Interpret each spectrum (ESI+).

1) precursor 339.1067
147.0440 [6.8] (C9H7O2+), 127.0389 [24.2] (C6H7O3+), 109.0283 [18.0] (C6H5O2+), 99.0439 [7.5] (C5H7O2+), 91.0541 [100.0] (C7H7+), 87.0076 [3.7]
85.0283 [11.0] (C4H5O2+), 81.0334 [18.7] (C5H5O+), 71.0491 [2.5], 69.0335 [9.9] (C4H5O+)
Identity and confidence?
The ion is C16H19O8+. Confidence 1.00. RT 4.9 min.

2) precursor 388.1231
231.0500 [8.3] (C9H11O7+), 213.0392 [4.0] (C9H9O6+), 159.0285 [34.1] (C6H7O5+), 147.0287 [5.8] (C5H7O5+), 145.0493 [42.5] (C6H9O4+), 129.0181 [4.4] (C5H5O4+)
127.0389 [100.0] (C6H7O3+), 126.0549 [9.2], 109.0283 [39.2] (C6H5O2+), 108.0444 [11.0], 105.0182 [56.9] (C3H5O4+), 99.0439 [21.4] (C5H7O2+)
97.0283 [63.8] (C5H5O2+), 87.0076 [20.6] (C3H3O3+), 85.0283 [88.5] (C4H5O2+), 81.0334 [11.8] (C5H5O+), 73.0284 [10.0] (C3H5O2+), 71.0492 [2.1]
69.0336 [18.0] (C4H5O+), 55.0179 [4.6] (C3H3O+)
Best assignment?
Ion C16H22NO10+, likely [M+NH4]+ of C16H18O10; structure open. Confidence 0.88. RT 5.1 min.
Structure candidates for C16H18O10 [M+NH4]+, most likely first: O=C(O)CC(=O)OCC1OC(OC(=O)c2ccccc2)C(O)C(O)C1O (in silico), p=15%; O=Cc1ccccc1OC1OC(COC(=O)CC(=O)O)C(O)C(O)C1O (in silico), p=3%; other, p=82%

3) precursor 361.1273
319.1177 [3.5], 277.1070 [13.3] (C15H17O5+), 259.0965 [2.3], 245.0802 [5.2] (C14H13O4+), 195.0650 [8.3] (C10H11O4+), 181.0855 [43.2] (C10H13O3+)
181.0495 [21.1] (C9H9O4+), 180.0777 [5.5], 167.0707 [2.2], 165.0543 [5.1] (C9H9O3+), 153.0544 [24.6] (C8H9O3+), 139.0751 [100.0] (C8H11O2+)
139.0388 [84.7] (C7H7O3+), 138.0674 [7.6], 125.0595 [3.2], 111.0439 [3.8], 107.0492 [2.5], 93.0334 [2.8]
What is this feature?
Ion C19H21O7+, likely [M+H]+ of C19H20O7; structure open. Confidence 0.99. RT 5.9 min.

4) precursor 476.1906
314.1379 [32.0] (C18H20NO4+), 177.0543 [100.0] (C10H9O3+), 145.0281 [6.0] (C9H5O2+), 121.0646 [10.3] (C8H9O+), 85.0282 [5.4] (C4H5O2+)
Identity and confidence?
The ion is C24H30NO9+. Likely class: Organooxygen compounds. Confidence 1.00. RT 4.9 min.

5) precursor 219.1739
219.1740 [55.2] (precursor), 202.1224 [4.0], 201.1636 [26.3] (C15H21+), 191.1789 [4.2] (C14H23+), 191.0809 [7.4], 190.9530 [12.9]
173.1327 [6.3] (C13H17+), 172.9419 [13.3], 161.1322 [100.0] (C12H17+), 159.1166 [17.9] (C12H15+), 154.9321 [4.0], 149.1323 [4.0] (C11H17+)
147.1166 [5.7] (C11H15+), 145.1010 [18.6] (C11H13+), 135.1164 [5.2] (C10H15+), 133.1012 [4.2] (C10H13+), 131.0852 [6.5] (C10H11+), 131.0490 [5.3]
121.1010 [9.4] (C9H13+), 119.0855 [15.9] (C9H11+), 109.1011 [11.4] (C8H13+), 107.0854 [8.8] (C8H11+), 105.0698 [27.2] (C8H9+), 95.0854 [19.2] (C7H11+)
93.0697 [9.2] (C7H9+), 91.0542 [8.1] (C7H7+), 81.0698 [13.0] (C6H9+), 67.0541 [4.0] (C5H7+)
Annotation?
The ion is C15H23O+. Confidence 1.00. RT 5.4 min.

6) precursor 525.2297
525.2300 [100.0] (precursor), 507.2193 [73.8] (C24H36NaO10+), 481.2402 [76.5] (C23H38NaO9+), 463.2295 [54.4] (C23H36NaO8+), 445.2212 [1.7], 439.2297 [17.0] (C21H36NaO8+)
421.2188 [8.1] (C21H34NaO7+), 289.0509 [1.6], 277.1766 [2.3], 271.0415 [2.4], 259.1671 [1.7], 227.0522 [4.5] (C8H12NaO6+)
Which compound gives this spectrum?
Ion C24H38NaO11+, likely [M+Na]+ of C24H38O11; structure open. Confidence 0.95. RT 5.4 min.

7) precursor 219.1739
219.1738 [50.0] (precursor), 202.1223 [14.5], 201.1634 [20.8] (C15H21+), 191.0219 [7.7], 177.0066 [5.5], 173.1324 [5.4] (C13H17+)
173.0119 [17.9], 172.9417 [5.9], 161.1322 [100.0] (C12H17+), 159.1165 [18.3] (C12H15+), 158.9962 [13.2], 147.1165 [6.1] (C11H15+)
145.1010 [17.9] (C11H13+), 133.1010 [6.2] (C10H13+), 131.0852 [5.9] (C10H11+), 131.0491 [23.0], 121.1008 [5.3] (C9H13+), 119.0853 [12.1] (C9H11+)
116.9855 [5.2], 109.1010 [7.2] (C8H13+), 107.0853 [6.4] (C8H11+), 105.0698 [24.5] (C8H9+), 98.9752 [7.2], 95.0853 [12.8] (C7H11+)
93.0697 [5.0] (C7H9+), 92.0575 [11.2], 91.0541 [88.4] (C7H7+), 81.0698 [9.1] (C6H9+)
What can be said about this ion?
The ion is C15H23O+. Confidence 1.00. RT 4.9 min.

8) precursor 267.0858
249.0753 [3.5], 209.0778 [4.2], 194.0965 [7.5], 127.0388 [4.3] (C6H7O3+), 123.0439 [12.0] (C7H7O2+), 109.0284 [9.8] (C6H5O2+)
105.0334 [100.0] (C7H5O+), 97.0283 [2.4], 95.0493 [2.7], 85.0283 [12.4] (C4H5O2+), 81.0335 [13.7] (C5H5O+), 79.0542 [3.8]
69.0335 [8.0] (C4H5O+)
Which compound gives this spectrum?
The ion is C13H15O6+. Likely class: Benzene and substituted derivatives. Confidence 1.00. RT 6.3 min.
Structure candidates, most likely first: vacciniin, O=C(OCC1OC(O)C(O)C(O)C1O)c1ccccc1 as [M+H-H2O]+, p=42%; O=C(OC1C(CO)OC(O)C(O)C1O)c1ccccc1 as [M+H-H2O]+, p=4%; O=C(OC1C(O)C2COC(O2)C1O)c1ccccc1 as [M+H]+, p=3%; O=C(OC1C2OCC(O2)C(O)C1O)c1ccccc1 as [M+H]+, p=3%; O=C(OC1C2COC(O2)C(O)C1O)c1ccccc1 as [M+H]+, p=3%; other, p=45%

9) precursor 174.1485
174.1485 [4.2] (precursor), 128.1431 [100.0] (C8H18N+), 111.1166 [10.4] (C8H15+), 69.0698 [24.1] (C5H9+)
What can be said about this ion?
Ion C9H20NO2+, likely [M+H]+ of C9H19NO2; structure open. Likely class: Carboxylic acids and derivatives. Confidence 0.99. RT 4.9 min.
Structure candidates for C9H19NO2 [M+H]+, most likely first: 2-Amino-7-methyloctanoic acid, CC(C)CCCCC(N)C(=O)O, p=7%; 2-Aminononanoic acid, CCCCCCCC(N)C(=O)O, p=6%; other, p=87%

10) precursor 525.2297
525.2300 [100.0] (precursor), 507.2218 [3.0], 481.2401 [74.8] (C23H38NaO9+), 463.2284 [3.0] (C23H36NaO8+), 439.2292 [20.9] (C21H36NaO8+), 277.1761 [3.3] (C15H26NaO3+)
86.0960 [2.0]
What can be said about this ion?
Ion C24H38NaO11+, likely [M+Na]+ of C24H38O11; structure open. Confidence 0.91. RT 5.8 min.

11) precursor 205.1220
205.1221 [100.0] (precursor), 190.0985 [15.3] (C12H14O2+•), 187.1115 [10.2] (C13H15O+), 177.1271 [8.3] (C12H17O+), 177.0908 [0.6], 176.0828 [0.7]
175.1119 [0.8] (C12H15O+), 175.0750 [0.8] (C11H11O2+), 172.0881 [1.8] (C12H12O+•), 163.1117 [2.0] (C11H15O+), 163.0750 [1.1] (C10H11O2+), 161.0956 [2.9] (C11H13O+)
159.1166 [4.1] (C12H15+), 149.1320 [0.6], 149.0959 [9.6] (C10H13O+), 145.1009 [0.7] (C11H13+), 136.0876 [0.5], 135.0803 [3.0] (C9H11O+)
125.0597 [1.1] (C7H9O2+), 121.1010 [0.5], 119.0854 [0.5], 69.0335 [1.5] (C4H5O+)
Best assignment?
The ion is C13H17O2+. Confidence 1.00. RT 5.1 min.

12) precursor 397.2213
235.1687 [100.0] (C15H23O2+), 217.1583 [29.4] (C15H21O+), 199.1478 [15.0] (C15H19+), 189.1634 [8.3], 177.1270 [7.2], 175.1478 [9.9] (C13H19+)
175.1121 [3.7], 173.1323 [5.0] (C13H17+), 161.0957 [6.2], 159.1165 [12.2] (C12H15+), 157.1008 [7.2], 147.1164 [6.8] (C11H15+)
147.0804 [3.8], 143.0851 [5.2], 133.1011 [8.4] (C10H13+), 127.0388 [3.9], 123.0801 [4.5] (C8H11O+), 121.1010 [6.1] (C9H13+)
119.0853 [9.5] (C9H11+), 111.0803 [4.4], 109.1009 [3.5] (C8H13+), 107.0854 [8.9] (C8H11+), 105.0697 [7.6] (C8H9+), 97.0282 [3.7]
95.0854 [7.4] (C7H11+), 93.0697 [5.2] (C7H9+), 85.0283 [12.9] (C4H5O2+), 81.0697 [8.1] (C6H9+)
What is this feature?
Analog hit: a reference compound | CC1=C2CC(O)(C(C)(C)O)C(OC3OC(CO)C(O)C(O)C3O)CC(C)C2CC1=O | [M+H]+ | delta -34.0055 | -H2O2. That gives C21H32O7 ([M+H]+). The scaffold is a hypothesis. RT 5.8 min.

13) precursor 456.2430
191.1637 [16.2] (C10H23O3+), 173.1532 [4.6] (C10H21O2+), 159.0287 [3.2], 145.0495 [4.4] (C6H9O4+), 127.0389 [13.1] (C6H7O3+), 117.0904 [3.4]
115.1117 [33.2] (C7H15O+), 109.0284 [3.6], 105.0183 [8.9] (C3H5O4+), 99.0442 [2.4], 97.0282 [4.4] (C5H5O2+), 87.0075 [3.2]
85.0283 [13.4] (C4H5O2+), 69.0335 [3.2], 59.0493 [100.0] (C3H7O+), 57.0701 [7.7] (C4H9+)
Best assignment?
Ion C19H38NO11+, likely [M+NH4]+ of C19H34O11; structure open. Confidence 0.99. RT 6.4 min.

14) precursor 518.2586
235.1689 [100.0] (C15H23O2+), 231.0498 [2.7], 217.1582 [23.0] (C15H21O+), 207.1750 [2.5], 205.1579 [5.1] (C14H21O+), 199.1473 [9.3] (C15H19+)
189.1640 [6.1] (C14H21+), 177.1272 [56.5] (C12H17O+), 164.0421 [24.5], 163.0387 [57.3] (C9H7O3+), 161.1326 [5.9] (C12H17+), 159.1167 [6.0] (C12H15+)
159.0287 [3.2], 157.1009 [2.7], 151.1110 [2.0], 145.0495 [6.7] (C6H9O4+), 135.0440 [2.3], 127.0387 [21.6] (C6H7O3+)
119.0856 [2.7], 109.0282 [8.9] (C6H5O2+), 105.0182 [10.7] (C3H5O4+), 99.0441 [2.1], 97.0282 [9.4] (C5H5O2+), 87.0075 [2.5]
86.0963 [5.0], 85.0285 [12.8] (C4H5O2+), 70.0649 [2.2], 62.0602 [25.8]
Annotation?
The ion is C24H40NO11+. Confidence 0.99. RT 5.7 min.

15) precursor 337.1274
215.1061 [27.4] (C14H15O2+), 197.0952 [19.6] (C14H13O+), 187.1116 [44.7] (C13H15O+), 179.0858 [7.1] (C14H11+), 173.0959 [100.0] (C12H13O+), 172.0880 [3.4]
169.1012 [9.4] (C13H13+), 163.0385 [10.3] (C9H7O3+), 159.1165 [24.1] (C12H15+), 159.0799 [18.2] (C11H11O+), 158.0724 [9.3], 145.1010 [45.1] (C11H13+)
145.0646 [12.2] (C10H9O+), 133.0646 [21.2] (C9H9O+), 131.0852 [3.7], 125.0592 [6.3] (C7H9O2+), 121.0646 [40.8] (C8H9O+), 117.0697 [3.2]
107.0492 [11.6] (C7H7O+), 105.0699 [25.7] (C8H9+), 97.0647 [9.5] (C6H9O+), 95.0490 [7.2] (C6H7O+), 93.0697 [8.8] (C7H9+), 83.0492 [5.7] (C5H7O+)
79.0543 [6.6] (C6H7+), 69.0700 [5.6] (C5H9+), 69.0336 [2.6], 55.0181 [3.6]
What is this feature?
Ion C17H21O7+, likely [M+H]+ of C17H20O7; structure open. Confidence 0.81. RT 5.7 min.

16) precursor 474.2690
217.1582 [26.3] (C15H21O+), 199.1477 [100.0] (C15H19+), 189.1634 [4.6] (C14H21+), 171.1165 [8.7] (C13H15+), 161.1321 [2.4], 159.1165 [13.2] (C12H15+)
157.1009 [28.0] (C12H13+), 147.0802 [2.5], 145.1009 [3.6], 145.0492 [2.8], 143.0853 [31.8] (C11H11+), 133.1009 [3.1]
131.0853 [5.2] (C10H11+), 129.0696 [22.5] (C10H9+), 127.0388 [2.2], 119.0853 [11.8] (C9H11+), 117.0697 [4.3] (C9H9+), 109.1010 [2.5]
107.0853 [5.2] (C8H11+), 105.0697 [7.5] (C8H9+), 95.0854 [6.2] (C7H11+), 93.0698 [4.8] (C7H9+), 85.0282 [6.6] (C4H5O2+), 81.0697 [3.3]
69.0698 [3.0]
What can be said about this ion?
Ion C23H40NO9+, likely [M+NH4]+ of C23H36O9; structure open. Likely class: Prenol lipids. Confidence 0.99. RT 5.7 min.

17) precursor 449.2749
449.2745 [7.7] (precursor), 294.1807 [30.2] (C15H24N3O3+), 276.1700 [7.0] (C15H22N3O2+), 163.1121 [2.9], 156.1021 [5.7] (C8H14NO2+), 147.1125 [47.6] (C6H15N2O2+)
130.0860 [18.6] (C6H12NO2+), 129.1021 [44.5] (C6H13N2O+), 128.1069 [13.2] (C7H14NO+), 120.0806 [100.0] (C8H10N+), 101.1074 [2.3], 86.0964 [15.7] (C5H12N+)
84.0807 [21.7] (C5H10N+), 72.0807 [2.2]
What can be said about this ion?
Ion C23H37N4O5+, likely [M+H]+ of C23H36N4O5; structure open. Likely class: Polypeptides. Confidence 1.00. RT 5.2 min.
Structure candidates for C23H36N4O5 [M+H]+, most likely first: CCC(C)C(NC(C)=O)C(=O)NC(Cc1ccccc1)C(=O)NC(CCCCN)C(=O)O (in silico), p=12%; CC(=O)NC(CC(C)C)C(=O)NC(Cc1ccccc1)C(=O)NC(CCCCN)C(=O)O (in silico), p=8%; other, p=80%

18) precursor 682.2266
325.1068 [19.5], 308.0907 [18.3], 291.0637 [4.3] (C10H15N2O6S+), 245.0578 [5.7], 233.0586 [34.0], 215.0487 [3.6]
195.0650 [44.3] (C10H11O4+), 193.0314 [8.0] (C10H9O2S+), 179.0702 [11.3] (C10H11O3+), 179.0482 [100.0], 162.0673 [25.7] (C10H10O2+•), 162.0217 [60.3] (C5H8NO3S+)
161.0595 [33.3] (C10H9O2+), 151.0751 [14.0] (C9H11O2+), 149.0594 [9.3] (C9H9O2+), 147.0439 [14.1] (C9H7O2+), 144.0109 [6.4] (C5H6NO2S+), 137.0595 [5.7] (C8H9O2+)
133.0647 [12.3] (C9H9O+), 130.0497 [9.3] (C5H8NO3+), 129.1020 [8.1] (C6H13N2O+), 119.0492 [13.0] (C8H7O+), 105.0698 [5.0] (C8H9+), 86.0963 [7.1] (C5H12N+)
84.0807 [6.2] (C5H10N+), 84.0443 [3.3], 76.0215 [39.0] (C2H6NS+), 70.0651 [7.2] (C4H8N+)
What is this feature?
The ion is C30H40N3O13S+. Likely class: Carboxylic acids and derivatives. Confidence 0.93. RT 5.0 min.

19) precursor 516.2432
251.1639 [68.9] (C15H23O3+), 233.1533 [99.9] (C15H21O2+), 215.1429 [100.0] (C15H19O+), 197.1322 [50.0] (C15H17+), 189.1272 [33.2] (C13H17O+), 187.1479 [35.1] (C14H19+)
175.1116 [18.0] (C12H15O+), 173.1323 [23.1] (C13H17+), 173.0959 [8.9] (C12H13O+), 171.1166 [9.2] (C13H15+), 161.1320 [14.6] (C12H17+), 159.0803 [10.8] (C11H11O+)
159.0284 [12.5] (C6H7O5+), 157.1008 [13.2] (C12H13+), 149.0959 [15.9] (C10H13O+), 145.1010 [17.5] (C11H13+), 145.0496 [15.0] (C6H9O4+), 133.1010 [17.6] (C10H13+)
131.0853 [11.0] (C10H11+), 130.0320 [22.0], 127.0389 [43.1] (C6H7O3+), 109.0282 [20.5] (C6H5O2+), 107.0855 [11.4] (C8H11+), 105.0697 [9.9] (C8H9+)
105.0180 [24.3] (C3H5O4+), 97.0284 [21.3] (C5H5O2+), 86.0963 [17.3], 85.0284 [37.3] (C4H5O2+)
Annotation?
Ion C24H38NO11+, likely [M+NH4]+ of C24H34O11; structure open. Confidence 0.93. RT 5.3 min.

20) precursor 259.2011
249.0276 [2.6], 231.0173 [6.8], 164.0421 [7.0], 163.0387 [29.6], 146.1173 [36.8] (C7H16NO2+), 86.0963 [100.0] (C5H12N+)
Identity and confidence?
Ion C13H27N2O3+, likely [M+H]+ of C13H26N2O3; structure open. Likely class: Carboxylic acids and derivatives. Confidence 0.99. RT 5.3 min.
Structure candidates for C13H26N2O3 [M+H]+, most likely first: Leu-leu-ome, COC(=O)C(CC(C)C)NC(=O)C(N)CC(C)C, p=18%; other, p=82%

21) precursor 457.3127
457.3124 [31.9] (precursor), 386.1783 [2.1], 302.2172 [2.5], 285.1915 [25.1] (C13H25N4O3+), 259.2026 [2.4], 189.1348 [2.1]
186.1236 [11.4] (C8H16N3O2+), 172.1079 [14.7] (C7H14N3O2+), 156.1131 [11.7] (C7H14N3O+), 147.1131 [2.4], 146.1172 [6.5] (C7H16NO2+), 143.1178 [8.3] (C7H15N2O+)
130.0862 [8.6] (C6H12NO2+), 129.1021 [26.4] (C6H13N2O+), 128.1069 [3.1], 102.0550 [13.8] (C4H8NO2+), 86.0963 [100.0] (C5H12N+), 84.0808 [12.6] (C5H10N+)
84.0443 [12.2] (C4H6NO+), 72.0807 [12.7] (C4H10N+), 70.0650 [9.3] (C4H8N+)
Annotation?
Ion C21H41N6O5+, likely [M+H]+ of C21H40N6O5; structure open. Confidence 0.98. RT 5.0 min.

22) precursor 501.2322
235.1688 [99.9] (C15H23O2+), 217.1583 [21.6] (C15H21O+), 207.1740 [9.8] (C14H23O+), 205.1581 [4.8] (C14H21O+), 199.1479 [5.2] (C15H19+), 189.1636 [9.5] (C14H21+)
177.1271 [100.0] (C12H17O+), 175.1114 [2.8], 161.1321 [4.0], 159.1165 [8.7] (C12H15+), 159.0285 [3.8], 151.1114 [7.8] (C10H15O+)
149.1324 [3.1], 147.1169 [2.2], 145.0493 [5.3] (C6H9O4+), 133.1008 [2.2], 127.0388 [13.4] (C6H7O3+), 119.0853 [2.1]
109.0283 [8.0] (C6H5O2+), 105.0182 [7.4] (C3H5O4+), 99.0440 [2.5], 97.0283 [9.7] (C5H5O2+), 95.0854 [3.3], 87.0075 [2.3]
85.0283 [9.2] (C4H5O2+), 81.0334 [2.0], 69.0334 [2.1]
What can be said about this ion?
The ion is C24H37O11+. Confidence 0.97. RT 5.6 min.

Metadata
Organism or sample type: Nicotiana benthamiana
Instrument: Q Exactive
Preparation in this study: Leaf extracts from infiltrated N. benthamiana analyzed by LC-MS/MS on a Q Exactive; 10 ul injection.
Treatment: no labeled substrate
Genotype: empty vector
Material: leaf
Study: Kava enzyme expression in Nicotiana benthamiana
